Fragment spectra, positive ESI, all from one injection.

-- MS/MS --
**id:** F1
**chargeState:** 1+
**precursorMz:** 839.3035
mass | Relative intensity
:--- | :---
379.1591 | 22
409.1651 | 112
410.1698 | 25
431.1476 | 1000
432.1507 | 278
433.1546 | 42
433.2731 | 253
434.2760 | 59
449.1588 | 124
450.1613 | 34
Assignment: Ion C48H48NaO12+, likely [2M+Na]+ of C24H24O6; structure open. This ion alone may not settle the call. It comes off at 513 s.
Assigned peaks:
  409.1651 C24H25O6+

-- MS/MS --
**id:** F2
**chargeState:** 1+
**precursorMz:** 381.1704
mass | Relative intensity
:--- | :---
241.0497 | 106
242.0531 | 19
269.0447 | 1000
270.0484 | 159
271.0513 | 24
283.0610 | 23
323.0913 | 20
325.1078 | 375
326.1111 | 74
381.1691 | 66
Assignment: Ion C23H25O5+, likely [M+H]+ of C23H24O5; structure open. It comes off at 447 s.
Assigned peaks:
  381.1691 C23H25O5+ precursor
  325.1078 C19H17O5+
  269.0447 C15H9O5+
  241.0497 C14H9O4+

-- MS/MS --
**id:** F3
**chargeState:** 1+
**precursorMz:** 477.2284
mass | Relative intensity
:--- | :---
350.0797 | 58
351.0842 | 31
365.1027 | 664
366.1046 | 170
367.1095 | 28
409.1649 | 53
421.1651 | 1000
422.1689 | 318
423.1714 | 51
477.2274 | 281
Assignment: Ion C29H33O6+, likely [M+H]+ of C29H32O6; structure open. Class: Benzopyrans. It comes off at 584 s.
Assigned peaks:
  477.2274 C29H33O6+ precursor
  421.1651 C25H25O6+
  409.1649 C24H25O6+
  365.1027 C21H17O6+

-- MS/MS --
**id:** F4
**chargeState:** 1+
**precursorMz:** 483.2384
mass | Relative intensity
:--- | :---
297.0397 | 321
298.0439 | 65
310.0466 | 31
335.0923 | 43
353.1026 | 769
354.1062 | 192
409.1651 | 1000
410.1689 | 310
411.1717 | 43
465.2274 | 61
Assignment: Ion C28H35O7+, likely [M+H]+ of C28H34O7; structure open. It comes off at 465 s.
Assigned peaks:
  465.2274 C28H33O6+
  409.1651 C24H25O6+
  353.1026 C20H17O6+
  297.0397 C16H9O6+

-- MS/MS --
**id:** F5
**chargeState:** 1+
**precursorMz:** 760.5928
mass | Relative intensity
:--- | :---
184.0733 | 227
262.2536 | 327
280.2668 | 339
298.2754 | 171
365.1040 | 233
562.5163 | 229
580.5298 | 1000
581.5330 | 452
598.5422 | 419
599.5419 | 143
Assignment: Ion C42H82NO10+, likely [M+H]+ of C42H81NO10; structure open. Class: Sphingolipids. It comes off at 612 s.
Assigned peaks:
  599.5419 C40H71O3+
  598.5422 C36H72NO5+
  580.5298 C36H70NO4+
  262.2536 C18H32N+
  184.0733 C9H12O4+•

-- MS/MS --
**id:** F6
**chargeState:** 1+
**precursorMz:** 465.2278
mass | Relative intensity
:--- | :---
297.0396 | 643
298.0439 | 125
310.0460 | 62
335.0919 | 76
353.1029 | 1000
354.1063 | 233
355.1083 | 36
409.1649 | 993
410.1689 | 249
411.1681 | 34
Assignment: Ion C28H33O6+, likely [M+H]+ of C28H32O6; structure open. It comes off at 465 s.
Assigned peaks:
  409.1649 C24H25O6+
  353.1029 C20H17O6+
  335.0919 C20H15O5+
  297.0396 C16H9O6+

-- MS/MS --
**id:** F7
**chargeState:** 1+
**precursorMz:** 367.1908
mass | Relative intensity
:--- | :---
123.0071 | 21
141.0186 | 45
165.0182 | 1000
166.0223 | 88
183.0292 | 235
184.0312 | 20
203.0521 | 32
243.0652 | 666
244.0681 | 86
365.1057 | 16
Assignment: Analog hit: 5,7-Dihydroxy-8-C-geranylflavanone | CC(C)=CCCC(C)=CCc1c(O)cc(O)c2c1OC(c1ccccc1)CC2=O | [M+H]+ | delta -26.0157 | -C2H2. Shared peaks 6, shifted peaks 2. Ion C23H27O4+, neutral C23H26O4. Probably C2H2 fewer; the site is not known. It comes off at 455 s.
Assigned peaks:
  243.0652 C14H11O4+
  165.0182 C8H5O4+
  141.0186 C6H5O4+

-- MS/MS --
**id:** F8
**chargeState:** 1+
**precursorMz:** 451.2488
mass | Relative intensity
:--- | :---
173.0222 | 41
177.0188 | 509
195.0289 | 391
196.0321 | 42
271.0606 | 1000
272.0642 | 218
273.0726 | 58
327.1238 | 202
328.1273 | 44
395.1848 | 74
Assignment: Composition C28H35O5+; not identified further. It comes off at 487 s.
Assigned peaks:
  395.1848 C24H27O5+
  327.1238 C19H19O5+
  271.0606 C15H11O5+
  195.0289 C9H7O5+
  177.0188 C9H5O4+

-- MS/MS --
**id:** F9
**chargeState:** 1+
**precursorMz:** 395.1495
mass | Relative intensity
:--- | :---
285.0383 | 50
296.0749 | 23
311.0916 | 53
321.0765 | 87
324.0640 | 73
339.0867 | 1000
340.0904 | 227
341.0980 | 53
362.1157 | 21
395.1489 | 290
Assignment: Ion C23H23O6+, likely [M+H]+ of C23H22O6; structure open. Class: Benzopyrans. It comes off at 478 s.
Structure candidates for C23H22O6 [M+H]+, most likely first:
  garcinone B, CC(C)=CCc1c(O)cc2oc3cc(O)c4c(c3c(=O)c2c1O)C=CC(C)(C)O4 0.22
  CC(C)=CCc1c2c(c(O)c3c(=O)c4ccc(O)c(O)c4oc13)C=CC(C)(C)O2 0.03
  CC(C)=CCc1c2c(c3oc4c(O)c(O)ccc4c(=O)c3c1O)C=CC(C)(C)O2 0.03
  Formoxanthone a, CC(C)=CCc1c(O)cc(O)c2c(=O)c3cc4c(c(O)c3oc12)OC(C)(C)C=C4 0.03
  not listed 0.69
Assigned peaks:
  395.1489 C23H23O6+ precursor
  339.0867 C19H15O6+
  321.0765 C19H13O5+
  311.0916 C18H15O5+
  285.0383 C15H9O6+

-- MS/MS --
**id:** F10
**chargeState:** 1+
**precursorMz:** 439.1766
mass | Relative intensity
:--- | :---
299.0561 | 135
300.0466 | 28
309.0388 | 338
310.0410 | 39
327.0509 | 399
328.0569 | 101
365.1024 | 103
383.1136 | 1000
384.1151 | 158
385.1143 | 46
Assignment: Ion C25H27O7+, likely [M+H]+ of C25H26O7; structure open. It comes off at 422 s.
Assigned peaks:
  383.1136 C21H19O7+
  365.1024 C21H17O6+
  327.0509 C17H11O7+
  309.0388 C17H9O6+
  299.0561 C16H11O6+

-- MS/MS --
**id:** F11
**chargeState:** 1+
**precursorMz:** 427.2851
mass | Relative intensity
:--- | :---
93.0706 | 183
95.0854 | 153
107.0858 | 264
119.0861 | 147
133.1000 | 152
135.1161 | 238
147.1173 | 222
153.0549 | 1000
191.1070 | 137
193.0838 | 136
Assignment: Composition C27H39O4+; not identified further. It comes off at 473 s.
Assigned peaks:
  191.1070 C12H15O2+
  153.0549 C8H9O3+
  147.1173 C11H15+
  135.1161 C10H15+
  119.0861 C9H11+
  107.0858 C8H11+
  95.0854 C7H11+
  93.0706 C7H9+

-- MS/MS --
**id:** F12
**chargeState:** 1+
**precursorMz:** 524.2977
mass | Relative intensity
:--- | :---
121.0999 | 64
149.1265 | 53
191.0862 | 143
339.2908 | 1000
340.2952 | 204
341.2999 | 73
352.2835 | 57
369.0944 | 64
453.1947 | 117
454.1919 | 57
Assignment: Composition C24H47NO9P+; not identified further. It comes off at 416 s.
Assigned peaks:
  352.2835 C21H38NO3+
  339.2908 C21H39O3+
  191.0862 C15H11+

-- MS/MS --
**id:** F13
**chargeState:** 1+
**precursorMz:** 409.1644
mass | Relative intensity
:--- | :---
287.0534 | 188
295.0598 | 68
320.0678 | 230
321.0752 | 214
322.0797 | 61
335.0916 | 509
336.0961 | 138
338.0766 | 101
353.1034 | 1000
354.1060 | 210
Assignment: Ion C24H25O6+, likely [M+H]+ of C24H24O6; structure open. It comes off at 447 s.
Structure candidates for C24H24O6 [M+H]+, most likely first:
  9-Hydroxycalabaxanthone, COc1c(O)cc2oc3cc4c(c(O)c3c(=O)c2c1CC=C(C)C)C=CC(C)(C)O4 0.22
  COc1cc(O)c2c(=O)c3c4c(c(O)cc3oc2c1CC=C(C)C)OC(C)(C)C=C4 0.07
  Garcimangosone B, COc1cc2oc3cc4c(c(O)c3c(=O)c2c2c1OC(C)(C)CC2)C=CC(C)(C)O4 0.04
  not listed 0.67
Assigned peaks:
  353.1034 C20H17O6+
  335.0916 C20H15O5+
  321.0752 C19H13O5+
  320.0678 C19H12O5+•
  295.0598 C17H11O5+

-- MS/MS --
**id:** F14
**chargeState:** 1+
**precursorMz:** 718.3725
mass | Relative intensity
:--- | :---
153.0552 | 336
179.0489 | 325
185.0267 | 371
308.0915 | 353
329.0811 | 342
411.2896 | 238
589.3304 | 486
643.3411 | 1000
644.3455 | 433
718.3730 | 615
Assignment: Ion C37H56N3O9S+, likely [M+H]+ of C37H55N3O9S; structure open. It comes off at 439 s.
Assigned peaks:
  718.3730 C37H56N3O9S+ precursor
  643.3411 C35H51N2O7S+
  589.3304 C32H49N2O6S+
  185.0267 C8H9O3S+
  153.0552 C8H9O3+

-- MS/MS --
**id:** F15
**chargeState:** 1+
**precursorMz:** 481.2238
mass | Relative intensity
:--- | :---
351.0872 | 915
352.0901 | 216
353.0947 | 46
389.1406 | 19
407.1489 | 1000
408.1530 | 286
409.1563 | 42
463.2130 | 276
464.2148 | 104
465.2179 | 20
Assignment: Ion C28H33O7+, likely [M+H]+ of C28H32O7; structure open. It comes off at 526 s.
Assigned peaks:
  463.2130 C28H31O6+
  407.1489 C24H23O6+
  351.0872 C20H15O6+

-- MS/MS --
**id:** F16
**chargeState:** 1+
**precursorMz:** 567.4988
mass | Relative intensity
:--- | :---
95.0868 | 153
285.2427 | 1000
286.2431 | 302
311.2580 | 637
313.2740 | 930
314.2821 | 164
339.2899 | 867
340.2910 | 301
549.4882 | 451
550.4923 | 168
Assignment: Ion C35H67O5+, likely [M+H]+ of C35H66O5; structure open. Class: Glycerolipids. It comes off at 631 s.
Assigned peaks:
  549.4882 C35H65O4+
  339.2899 C21H39O3+
  313.2740 C19H37O3+
  311.2580 C19H35O3+
  285.2427 C17H33O3+

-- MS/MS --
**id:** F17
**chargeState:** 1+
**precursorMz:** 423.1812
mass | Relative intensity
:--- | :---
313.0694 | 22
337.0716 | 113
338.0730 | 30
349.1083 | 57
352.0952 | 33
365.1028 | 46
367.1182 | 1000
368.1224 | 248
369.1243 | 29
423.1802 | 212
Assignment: Composition C25H27O6+; not identified further. Class: Benzopyrans. It comes off at 561 s.
Assigned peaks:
  423.1802 C25H27O6+ precursor
  367.1182 C21H19O6+
  365.1028 C21H17O6+
  349.1083 C21H17O5+
  337.0716 C19H13O6+

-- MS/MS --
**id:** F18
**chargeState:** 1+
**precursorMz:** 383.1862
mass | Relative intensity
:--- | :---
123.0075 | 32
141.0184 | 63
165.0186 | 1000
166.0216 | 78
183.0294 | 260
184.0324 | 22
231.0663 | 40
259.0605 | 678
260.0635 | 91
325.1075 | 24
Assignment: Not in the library, but it fragments like diplacone (CC(C)=CCCC(C)=CCc1c(O)cc2c(c1O)C(=O)CC(c1ccc(O)c(O)c1)O2) offset by -42.0106 = -C2H2O. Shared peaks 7, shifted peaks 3. That gives C23H26O5 ([M+H]+). It comes off at 422 s.
Assigned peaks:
  259.0605 C14H11O5+
  183.0294 C8H7O5+
  165.0186 C8H5O4+
  141.0184 C6H5O4+

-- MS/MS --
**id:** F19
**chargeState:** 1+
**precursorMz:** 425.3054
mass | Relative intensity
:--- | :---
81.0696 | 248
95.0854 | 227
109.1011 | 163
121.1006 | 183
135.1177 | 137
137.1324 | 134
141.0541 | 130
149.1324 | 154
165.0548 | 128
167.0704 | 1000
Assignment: Composition C28H41O3+; not identified further. Class: Prenol lipids. It comes off at 580 s.
Structure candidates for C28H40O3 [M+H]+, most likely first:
  COC1=CC(=O)C(C)=C(CC=C(C)CCC=C(C)CCC=C(C)CCC=C(C)C)C1=O 0.26
  not listed 0.74
Assigned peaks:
  167.0704 C9H11O3+
  165.0548 C9H9O3+
  149.1324 C11H17+
  141.0541 C7H9O3+
  137.1324 C10H17+
  135.1177 C10H15+
  121.1006 C9H13+
  109.1011 C8H13+
  95.0854 C7H11+
  81.0696 C6H9+

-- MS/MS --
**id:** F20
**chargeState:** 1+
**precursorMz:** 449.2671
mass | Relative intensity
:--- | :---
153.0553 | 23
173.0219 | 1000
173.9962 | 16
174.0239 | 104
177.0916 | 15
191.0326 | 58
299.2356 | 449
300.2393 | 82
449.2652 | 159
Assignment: Composition C27H38NaO4+; not identified further. This ion alone may not settle the call. It comes off at 472 s.
Assigned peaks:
  449.2652 C27H38NaO4+ precursor
  299.2356 C19H32NaO+
  173.0219 C8H6NaO3+

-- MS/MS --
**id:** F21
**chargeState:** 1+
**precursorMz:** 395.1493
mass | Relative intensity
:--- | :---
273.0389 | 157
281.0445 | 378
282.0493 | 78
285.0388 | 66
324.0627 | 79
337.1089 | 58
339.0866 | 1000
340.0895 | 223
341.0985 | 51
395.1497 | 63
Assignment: Ion C23H23O6+, likely [M+H]+ of C23H22O6; structure open. Class: Benzopyrans. It comes off at 427 s.
Structure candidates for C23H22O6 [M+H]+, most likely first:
  garcinone B, CC(C)=CCc1c(O)cc2oc3cc(O)c4c(c3c(=O)c2c1O)C=CC(C)(C)O4 0.22
  CC(C)=CCc1c2c(c(O)c3c(=O)c4ccc(O)c(O)c4oc13)C=CC(C)(C)O2 0.03
  CC(C)=CCc1c2c(c3oc4c(O)c(O)ccc4c(=O)c3c1O)C=CC(C)(C)O2 0.03
  Formoxanthone a, CC(C)=CCc1c(O)cc(O)c2c(=O)c3cc4c(c(O)c3oc12)OC(C)(C)C=C4 0.03
  not listed 0.69
Assigned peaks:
  395.1497 C23H23O6+ precursor
  339.0866 C19H15O6+
  285.0388 C15H9O6+
  281.0445 C16H9O5+
  273.0389 C14H9O6+

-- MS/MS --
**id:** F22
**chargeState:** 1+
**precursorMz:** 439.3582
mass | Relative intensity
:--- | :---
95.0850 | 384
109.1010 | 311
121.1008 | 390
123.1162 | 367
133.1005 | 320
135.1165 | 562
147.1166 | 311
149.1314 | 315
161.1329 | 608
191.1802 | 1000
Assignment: Composition C30H47O2+; not identified further. It comes off at 534 s.
Assigned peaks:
  191.1802 C14H23+
  161.1329 C12H17+
  147.1166 C11H15+
  135.1165 C10H15+
  133.1005 C10H13+
  123.1162 C9H15+
  121.1008 C9H13+
  109.1010 C8H13+
  95.0850 C7H11+

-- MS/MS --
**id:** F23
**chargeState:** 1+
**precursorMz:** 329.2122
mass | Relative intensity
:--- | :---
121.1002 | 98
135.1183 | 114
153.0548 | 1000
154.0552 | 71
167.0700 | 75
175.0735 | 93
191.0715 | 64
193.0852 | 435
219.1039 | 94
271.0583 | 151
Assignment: Composition C21H29O3+; not identified further. It comes off at 565 s.
Assigned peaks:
  193.0852 C11H13O3+
  167.0700 C9H11O3+
  153.0548 C8H9O3+
  121.1002 C9H13+

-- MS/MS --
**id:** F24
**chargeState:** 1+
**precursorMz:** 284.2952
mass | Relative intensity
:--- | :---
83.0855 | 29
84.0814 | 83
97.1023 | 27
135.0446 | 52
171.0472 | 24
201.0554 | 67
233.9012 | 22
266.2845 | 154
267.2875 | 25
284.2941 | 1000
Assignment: Ion C18H38NO+, likely [M+H]+ of C18H37NO; structure open. It comes off at 591 s.
Assigned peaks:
  284.2941 C18H38NO+ precursor
  266.2845 C18H36N+
  84.0814 C5H10N+
  83.0855 C6H11+

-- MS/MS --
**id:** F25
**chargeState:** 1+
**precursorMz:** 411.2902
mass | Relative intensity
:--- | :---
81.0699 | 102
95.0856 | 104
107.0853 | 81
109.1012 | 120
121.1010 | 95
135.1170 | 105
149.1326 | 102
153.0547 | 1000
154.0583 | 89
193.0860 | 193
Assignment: Tentative composition C27H39O3+. It comes off at 566 s.
Assigned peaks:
  193.0860 C11H13O3+
  153.0547 C8H9O3+
  149.1326 C11H17+
  135.1170 C10H15+
  121.1010 C9H13+
  109.1012 C8H13+
  107.0853 C8H11+
  95.0856 C7H11+
  81.0699 C6H9+

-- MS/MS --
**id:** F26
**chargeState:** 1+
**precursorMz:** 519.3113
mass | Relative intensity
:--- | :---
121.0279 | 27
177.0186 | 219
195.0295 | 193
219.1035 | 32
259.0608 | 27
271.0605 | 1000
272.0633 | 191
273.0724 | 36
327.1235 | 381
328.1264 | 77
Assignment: Ion C33H43O5+, likely [M+H]+ of C33H42O5; structure open. It comes off at 501 s.
Assigned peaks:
  327.1235 C19H19O5+
  271.0605 C15H11O5+
  195.0295 C9H7O5+
  177.0186 C9H5O4+

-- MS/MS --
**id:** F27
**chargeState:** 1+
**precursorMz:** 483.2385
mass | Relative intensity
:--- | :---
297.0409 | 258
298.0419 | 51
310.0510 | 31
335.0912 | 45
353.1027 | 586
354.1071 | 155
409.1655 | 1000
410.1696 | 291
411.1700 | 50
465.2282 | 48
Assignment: Ion C28H35O7+, likely [M+H]+ of C28H34O7; structure open. It comes off at 431 s.
Assigned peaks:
  465.2282 C28H33O6+
  409.1655 C24H25O6+
  353.1027 C20H17O6+

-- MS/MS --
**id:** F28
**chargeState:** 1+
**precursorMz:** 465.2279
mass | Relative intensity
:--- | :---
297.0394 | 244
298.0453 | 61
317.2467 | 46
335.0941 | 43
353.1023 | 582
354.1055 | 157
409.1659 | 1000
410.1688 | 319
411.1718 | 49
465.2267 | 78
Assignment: Ion C28H33O6+, likely [M+H]+ of C28H32O6; structure open. Class: Benzopyrans. It comes off at 423 s.
Assigned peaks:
  465.2267 C28H33O6+ precursor
  409.1659 C24H25O6+
  353.1023 C20H17O6+
  297.0394 C16H9O6+

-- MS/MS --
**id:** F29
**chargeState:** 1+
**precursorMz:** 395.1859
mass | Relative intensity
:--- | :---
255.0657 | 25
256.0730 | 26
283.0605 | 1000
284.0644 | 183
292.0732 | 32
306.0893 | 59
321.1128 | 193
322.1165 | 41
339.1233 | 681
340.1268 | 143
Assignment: Ion C24H27O5+, likely [M+H]+ of C24H26O5; structure open. It comes off at 521 s.
Assigned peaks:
  339.1233 C20H19O5+
  321.1128 C20H17O4+
  283.0605 C16H11O5+

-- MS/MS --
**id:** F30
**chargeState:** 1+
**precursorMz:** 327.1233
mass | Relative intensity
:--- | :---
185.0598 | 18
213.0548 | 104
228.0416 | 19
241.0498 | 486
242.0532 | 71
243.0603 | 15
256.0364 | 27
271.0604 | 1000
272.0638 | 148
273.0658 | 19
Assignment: Composition C19H19O5+; not identified further. It comes off at 442 s.
Assigned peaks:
  271.0604 C15H11O5+
  241.0498 C14H9O4+
  213.0548 C13H9O3+

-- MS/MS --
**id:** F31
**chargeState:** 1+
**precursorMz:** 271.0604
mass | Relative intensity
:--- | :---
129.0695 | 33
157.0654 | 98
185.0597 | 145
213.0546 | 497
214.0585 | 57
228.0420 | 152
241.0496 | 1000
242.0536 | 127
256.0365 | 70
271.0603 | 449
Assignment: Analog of Aflatoxin b1 (COc1cc2c(c3oc(=O)c4c(c13)CCC4=O)C1C=COC1O2); mass difference -42.0106, -C2H2O. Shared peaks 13, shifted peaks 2. That gives C15H10O5 ([M+H]+). The link is tentative. Possibly an in-source product of F30. It comes off at 442 s.
Assigned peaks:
  271.0603 C15H11O5+ precursor
  241.0496 C14H9O4+
  228.0420 C13H8O4+•
  213.0546 C13H9O3+
  185.0597 C12H9O2+
  157.0654 C11H9O+

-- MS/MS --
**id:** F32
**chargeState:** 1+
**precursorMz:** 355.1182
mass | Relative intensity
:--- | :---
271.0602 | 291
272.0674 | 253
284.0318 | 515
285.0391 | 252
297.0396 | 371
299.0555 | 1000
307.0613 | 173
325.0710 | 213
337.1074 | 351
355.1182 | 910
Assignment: Composition C20H19O6+; not identified further. It comes off at 479 s.
Assigned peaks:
  355.1182 C20H19O6+ precursor
  337.1074 C20H17O5+
  325.0710 C18H13O6+
  307.0613 C18H11O5+
  299.0555 C16H11O6+
  297.0396 C16H9O6+
  285.0391 C15H9O6+
  284.0318 C15H8O6+•
  272.0674 C15H12O5+•
  271.0602 C15H11O5+

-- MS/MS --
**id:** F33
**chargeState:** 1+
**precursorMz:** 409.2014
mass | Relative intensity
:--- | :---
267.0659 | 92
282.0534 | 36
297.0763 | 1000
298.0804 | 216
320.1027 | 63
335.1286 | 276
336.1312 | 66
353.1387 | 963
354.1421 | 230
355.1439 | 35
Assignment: Ion C25H29O5+, likely [M+H]+ of C25H28O5; structure open. It comes off at 578 s.
Assigned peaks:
  353.1387 C21H21O5+
  335.1286 C21H19O4+
  297.0763 C17H13O5+
  267.0659 C16H11O4+

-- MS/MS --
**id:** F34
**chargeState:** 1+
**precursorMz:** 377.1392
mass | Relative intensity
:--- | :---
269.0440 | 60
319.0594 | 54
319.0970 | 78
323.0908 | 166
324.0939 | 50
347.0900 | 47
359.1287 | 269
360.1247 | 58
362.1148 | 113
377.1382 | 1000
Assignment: Tentative composition C23H21O5+. It comes off at 558 s.
Assigned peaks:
  377.1382 C23H21O5+ precursor
  362.1148 C22H18O5+•
  359.1287 C23H19O4+
  347.0900 C21H15O5+
  323.0908 C19H15O5+
  319.0970 C20H15O4+
  319.0594 C19H11O5+
  269.0440 C15H9O5+

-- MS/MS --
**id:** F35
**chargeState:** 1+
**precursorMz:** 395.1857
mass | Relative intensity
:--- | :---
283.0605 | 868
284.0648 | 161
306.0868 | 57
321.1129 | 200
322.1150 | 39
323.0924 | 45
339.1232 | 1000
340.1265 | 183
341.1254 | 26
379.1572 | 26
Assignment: Ion C24H27O5+, likely [M+H]+ of C24H26O5; structure open. It comes off at 441 s.
Assigned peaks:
  339.1232 C20H19O5+
  323.0924 C19H15O5+
  321.1129 C20H17O4+
  283.0605 C16H11O5+

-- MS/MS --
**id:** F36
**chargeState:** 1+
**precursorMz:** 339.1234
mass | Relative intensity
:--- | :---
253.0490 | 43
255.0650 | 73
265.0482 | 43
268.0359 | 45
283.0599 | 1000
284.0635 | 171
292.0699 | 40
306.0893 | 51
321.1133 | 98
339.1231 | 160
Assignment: Composition C20H19O5+; not identified further. It comes off at 522 s.
Assigned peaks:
  339.1231 C20H19O5+ precursor
  321.1133 C20H17O4+
  283.0599 C16H11O5+
  255.0650 C15H11O4+
  253.0490 C15H9O4+

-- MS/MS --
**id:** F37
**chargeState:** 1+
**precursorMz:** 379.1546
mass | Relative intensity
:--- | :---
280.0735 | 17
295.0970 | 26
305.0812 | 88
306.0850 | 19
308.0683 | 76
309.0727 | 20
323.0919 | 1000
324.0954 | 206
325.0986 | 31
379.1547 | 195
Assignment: Composition C23H23O5+; not identified further. Class: Benzopyrans. It comes off at 507 s.
Assigned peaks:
  379.1547 C23H23O5+ precursor
  323.0919 C19H15O5+
  305.0812 C19H13O4+

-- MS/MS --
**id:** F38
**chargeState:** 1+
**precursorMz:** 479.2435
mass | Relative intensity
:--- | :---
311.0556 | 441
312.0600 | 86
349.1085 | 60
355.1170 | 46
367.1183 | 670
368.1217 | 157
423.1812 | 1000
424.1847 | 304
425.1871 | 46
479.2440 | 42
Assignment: Ion C29H35O6+, likely [M+H]+ of C29H34O6; structure open. Class: Benzopyrans. It comes off at 531 s.
Structure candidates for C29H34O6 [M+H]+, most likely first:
  COc1c(O)c(CC=C(C)C)c2c(=O)c3c(O)cc(O)c(CC=C(C)C)c3oc2c1CC=C(C)C 0.20
  7-O-methylgarcinone, COc1c(O)c(CC=C(C)C)c2oc3cc(O)c(CC=C(C)C)c(O)c3c(=O)c2c1CC=C(C)C 0.04
  not listed 0.76
Assigned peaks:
  479.2440 C29H35O6+ precursor
  423.1812 C25H27O6+
  367.1183 C21H19O6+
  355.1170 C20H19O6+
  349.1085 C21H17O5+
  311.0556 C17H11O6+

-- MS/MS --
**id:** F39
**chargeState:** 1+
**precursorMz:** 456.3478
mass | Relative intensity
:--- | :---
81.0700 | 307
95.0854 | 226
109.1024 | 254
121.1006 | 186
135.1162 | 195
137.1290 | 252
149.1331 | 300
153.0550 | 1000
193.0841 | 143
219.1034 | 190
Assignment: Ion C29H46NO3+, likely [M+NH4]+ of C29H42O3; structure open. Class: Prenol lipids. It comes off at 566 s.
Assigned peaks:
  219.1034 C16H13N+•
  153.0550 C8H9O3+
  149.1331 C11H17+
  135.1162 C10H15+
  121.1006 C9H13+
  95.0854 C7H11+
  81.0700 C6H9+

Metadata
Source given for the study: food metagenome
Acquired on: maXis
Run details: method: C18 reverse phase UHPLC, ESI positive, Bruker maXis impact HD; food category: food_source_plant; setting: solid material, frozen; material: mangosteen; extract: ethanol-water (19:1)
Data set: GFOP - Food - Beverage - Data set 1
MassIVE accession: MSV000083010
